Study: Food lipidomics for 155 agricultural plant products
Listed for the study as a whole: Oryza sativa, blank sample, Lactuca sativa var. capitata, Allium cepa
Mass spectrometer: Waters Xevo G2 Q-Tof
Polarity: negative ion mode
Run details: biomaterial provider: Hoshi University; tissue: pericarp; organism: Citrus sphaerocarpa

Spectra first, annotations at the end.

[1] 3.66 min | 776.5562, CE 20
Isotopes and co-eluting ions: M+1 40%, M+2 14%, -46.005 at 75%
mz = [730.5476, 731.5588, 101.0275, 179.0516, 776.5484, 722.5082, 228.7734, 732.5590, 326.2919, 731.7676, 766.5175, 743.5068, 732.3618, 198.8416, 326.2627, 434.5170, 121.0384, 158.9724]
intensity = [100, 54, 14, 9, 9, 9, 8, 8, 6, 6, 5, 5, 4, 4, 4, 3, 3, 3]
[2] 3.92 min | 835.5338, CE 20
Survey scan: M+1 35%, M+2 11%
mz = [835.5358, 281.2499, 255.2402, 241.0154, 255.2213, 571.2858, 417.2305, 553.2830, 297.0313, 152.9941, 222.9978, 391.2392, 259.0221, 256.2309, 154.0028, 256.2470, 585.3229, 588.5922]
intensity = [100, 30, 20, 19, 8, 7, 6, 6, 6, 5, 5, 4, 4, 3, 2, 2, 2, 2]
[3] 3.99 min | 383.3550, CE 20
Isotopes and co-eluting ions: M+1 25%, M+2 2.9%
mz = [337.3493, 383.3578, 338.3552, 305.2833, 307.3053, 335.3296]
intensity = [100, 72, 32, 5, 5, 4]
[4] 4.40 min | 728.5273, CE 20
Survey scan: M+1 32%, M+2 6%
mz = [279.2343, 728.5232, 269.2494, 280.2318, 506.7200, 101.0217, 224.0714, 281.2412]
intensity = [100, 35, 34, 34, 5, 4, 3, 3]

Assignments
1 (776.5562): Ion formula C41H78NO12-; adduct and structure open.
Assigned peaks: 776.5484: C41H78NO12- (precursor) | 732.5590: C40H78NO10- | 730.5476: C40H76NO10- | 722.5082: C37H72NO12- | 179.0516: C13H7O-
2 (835.5338): Likely formula C43H81O13P ([M-H]-, ion C43H80O13P-). Likely class: Glycerophospholipids.
Assigned peaks: 835.5358: C43H80O13P- (precursor) | 571.2858: C25H48O12P- | 391.2392: C23H36O3P- | 297.0313: C16H10O4P- | 281.2499: C18H33O2-
3 (383.3550): Ion formula C24H47O3-; adduct and structure open. Likely class: Fatty Acyls.
Assigned peaks: 383.3578: C24H47O3- (precursor) | 337.3493: C23H45O- | 305.2833: C21H37O-
4 (728.5273): Likely formula C40H76NO8P ([M-H]-, ion C40H75NO8P-). Likely class: Glycerophospholipids.
Assigned peaks: 728.5232: C40H75NO8P- (precursor) | 279.2343: C18H31O2- | 269.2494: C17H33O2-
